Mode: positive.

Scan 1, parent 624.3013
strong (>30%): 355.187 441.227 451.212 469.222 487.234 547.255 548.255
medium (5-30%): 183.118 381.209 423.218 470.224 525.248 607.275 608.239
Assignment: Likely formula C31H42O12 ([M+NH4]+, ion C31H46NO12+). Confidence 0.96. It comes off at 3.8 min.
Peak formulas, by exact mass: m/z 607.275 C31H43O12+ (NH3 lost); m/z 547.255 C29H39O10+ (C2H7NO2 lost); m/z 525.248 C30H37O8+ (CH9NO4 lost); m/z 487.234 C27H35O8+ (C4H11NO4 lost); m/z 441.227 C26H33O6+ (C5H13NO6 lost); m/z 381.209 C24H29O4+; m/z 183.118 C14H15+

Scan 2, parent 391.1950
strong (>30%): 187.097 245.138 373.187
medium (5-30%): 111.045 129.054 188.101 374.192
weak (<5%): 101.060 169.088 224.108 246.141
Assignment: Likely formula C18H30O9 ([M+H]+, ion C18H31O9+). Confidence 0.95. It comes off at 3.8 min.
Ranked candidates for C18H30O9 [M+H]+: 0.17 CC(COC(=O)CCCCC(=O)O)OCC(C)OC(=O)CCCCC(=O)O; 0.06 O=C(O)CCCCC(=O)OCCCOCCCOC(=O)CCCCC(=O)O (in silico); 0.03 CC(COCC(C)OC(=O)CCCCC(=O)O)OC(=O)CCCCC(=O)O (in silico); 0.74 something else
Peak formulas, by exact mass: m/z 373.187 C18H29O8+ (H2O lost); m/z 245.138 C12H21O5+ (C6H10O4 lost); m/z 187.097 C9H15O4+; m/z 111.045 C6H7O2+

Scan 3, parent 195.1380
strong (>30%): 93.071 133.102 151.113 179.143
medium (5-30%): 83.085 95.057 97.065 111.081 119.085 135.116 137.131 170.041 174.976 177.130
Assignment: The ion is C12H19O2+. Confidence 0.99. It comes off at 4.3 min.
Ranked candidates: 0.32 C=C(C)C1CC=C(C)C(OC(C)=O)C1 as [M+H]+; 0.08 6-methyl-6-prop-2-enyl-1,4-dioxaspiro[4.5]dec-7-ene, C=CCC1(C)C=CCCC12OCCO2 as [M+H]+; 0.07 CC1(C)C2CCC3(OCCO3)C1C(O)C2 as [M+H-H2O]+; 0.53 something else
Peak formulas, by exact mass: m/z 151.113 C10H15O+ (C2H4O lost); m/z 133.102 C10H13+ (C2H6O2 lost); m/z 119.085 C9H11+ (C3H8O2 lost); m/z 111.081 C7H11O+ (C5H8O lost); m/z 97.065 C6H9O+ (C6H10O lost); m/z 93.071 C7H9+ (C5H10O2 lost)

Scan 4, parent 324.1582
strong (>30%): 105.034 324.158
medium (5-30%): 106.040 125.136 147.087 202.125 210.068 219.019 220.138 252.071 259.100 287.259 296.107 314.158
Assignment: Not annotated. It comes off at 4.5 min.

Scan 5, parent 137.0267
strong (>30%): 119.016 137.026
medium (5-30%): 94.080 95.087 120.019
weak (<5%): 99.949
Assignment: Likely formula C4H8O3S ([M+H]+, ion C4H9O3S+). Confidence 0.92. It comes off at 4.8 min.
Peak formulas, by exact mass: m/z 137.026 C4H9O3S+ (precursor); m/z 119.016 C4H7O2S+ (H2O lost)

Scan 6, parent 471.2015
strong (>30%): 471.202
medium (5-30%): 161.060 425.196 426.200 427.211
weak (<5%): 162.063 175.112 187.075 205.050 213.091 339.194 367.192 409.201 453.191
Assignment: The ion is C26H31O8+. Confidence 1.00. It comes off at 4.8 min.
Peak formulas, by exact mass: m/z 471.202 C26H31O8+ (precursor); m/z 453.191 C26H29O7+ (H2O lost); m/z 427.211 C25H31O6+ (CO2 lost); m/z 425.196 C25H29O6+ (CH2O2 lost); m/z 409.201 C25H29O5+ (CH2O3 lost); m/z 367.192 C23H27O4+ (C3H4O4 lost); m/z 213.091 C14H13O2+; m/z 205.050 C11H9O4+; m/z 187.075 C12H11O2+; m/z 175.112 C12H15O+; m/z 161.060 C10H9O2+

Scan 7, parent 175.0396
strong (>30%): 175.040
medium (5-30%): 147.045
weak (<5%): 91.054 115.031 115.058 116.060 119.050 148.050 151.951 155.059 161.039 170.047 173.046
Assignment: The ion is C10H7O3+. Confidence 1.00. It comes off at 5.5 min.
Peak formulas, by exact mass: m/z 175.040 C10H7O3+ (precursor); m/z 147.045 C9H7O2+ (CO lost); m/z 119.050 C8H7O+ (C2O2 lost); m/z 91.054 C7H7+ (C3O3 lost)

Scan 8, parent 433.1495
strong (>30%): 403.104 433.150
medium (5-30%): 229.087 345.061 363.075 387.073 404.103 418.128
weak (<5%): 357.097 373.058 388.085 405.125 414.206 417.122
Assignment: Likely formula C22H24O9 ([M+H]+, ion C22H25O9+). Likely class: Flavonoids. Confidence 0.93. It comes off at 5.5 min.
Ranked candidates for C22H24O9 [M+H]+: 0.11 COc1c(O)ccc2c(C3OC(CO)C(O)C(O)C3O)c3cc(C)cc(O)c3c(O)c12; 0.08 Agecorynin C, COc1cc(OC)c(-c2cc(=O)c3c(OC)c(OC)c(OC)c(OC)c3o2)cc1OC; 0.81 something else
Peak formulas, by exact mass: m/z 433.150 C22H25O9+ (precursor); m/z 418.128 C21H22O9+•; m/z 403.104 C20H19O9+ (C2H6 lost); m/z 357.097 C19H17O7+ (C3H8O2 lost); m/z 345.061 C17H13O8+ (C5H12O lost); m/z 229.087 C14H13O3+

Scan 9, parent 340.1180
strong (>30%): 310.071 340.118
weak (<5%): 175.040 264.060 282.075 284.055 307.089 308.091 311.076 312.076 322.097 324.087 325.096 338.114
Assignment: Likely formula C19H17NO5 ([M+H]+, ion C19H18NO5+). Likely class: Quinolines and derivatives. Confidence 0.95. It comes off at 5.9 min.
Ranked candidates for C19H17NO5 [M+H]+: 0.20 COc1c(O)ccc2c(=O)c3c(O)cc4c(c3[nH]c12)C=CC(C)(C)O4; 0.05 Citracridone III, Cn1c2c(O)c(O)ccc2c(=O)c2c(O)cc3c(c21)C=CC(C)(C)O3; 0.75 something else
Peak formulas, by exact mass: m/z 325.096 C18H15NO5+•; m/z 324.087 C18H14NO5+ (CH4 lost); m/z 310.071 C17H12NO5+ (C2H6 lost); m/z 308.091 C18H14NO4+ (CH4O lost); m/z 284.055 C15H10NO5+ (C4H8 lost); m/z 175.040 C10H7O3+ (C9H11NO2 lost)

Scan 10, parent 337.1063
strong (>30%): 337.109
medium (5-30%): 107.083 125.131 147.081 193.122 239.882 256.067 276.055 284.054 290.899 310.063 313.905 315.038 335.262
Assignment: Unassigned. It comes off at 6.4 min.

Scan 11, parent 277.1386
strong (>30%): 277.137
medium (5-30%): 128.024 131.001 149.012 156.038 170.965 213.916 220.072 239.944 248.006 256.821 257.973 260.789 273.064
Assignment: Unassigned. It comes off at 7.0 min.

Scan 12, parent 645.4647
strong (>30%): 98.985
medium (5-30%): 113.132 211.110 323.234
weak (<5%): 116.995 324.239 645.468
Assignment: The ion is C32H71O8P2+. Likely class: Organic phosphoric acids and derivatives. Confidence 0.90. It comes off at 7.7 min.
Ranked candidates for C16H35O4P [2M+H]+: 0.25 Bis(2-ethylhexyl) phosphate, CCCCC(CC)COP(=O)(O)OCC(CC)CCCC; 0.04 bis(6-methylheptyl) hydrogen phosphate, CC(C)CCCCCOP(=O)(O)OCCCCCC(C)C; 0.71 something else
Peak formulas, by exact mass: m/z 645.468 C32H71O8P2+ (precursor); m/z 211.110 C8H20O4P+; m/z 113.132 C8H17+; m/z 98.985 H4O4P+

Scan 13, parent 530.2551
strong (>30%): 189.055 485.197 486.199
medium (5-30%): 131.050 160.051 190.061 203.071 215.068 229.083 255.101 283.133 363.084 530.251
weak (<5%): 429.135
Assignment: Not annotated. It comes off at 7.8 min.

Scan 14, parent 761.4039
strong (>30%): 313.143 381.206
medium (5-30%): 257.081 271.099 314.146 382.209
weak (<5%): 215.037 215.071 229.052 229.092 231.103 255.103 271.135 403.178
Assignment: The ion is C48H57O8+. Likely class: Coumarins and derivatives. Confidence 0.98. It comes off at 9.4 min.
Peak formulas, by exact mass: m/z 381.206 C24H29O4+; m/z 313.143 C19H21O4+; m/z 257.081 C15H13O4+

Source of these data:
Organism: Citrus sinensis
MS platform: maXis 4G
Preparation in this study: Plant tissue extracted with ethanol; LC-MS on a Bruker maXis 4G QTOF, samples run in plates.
Genotype: rootstock: Cleopatra Mandarin
Strain: Temple
Material: Budwood
Hlb disease rating: 4
Dataset: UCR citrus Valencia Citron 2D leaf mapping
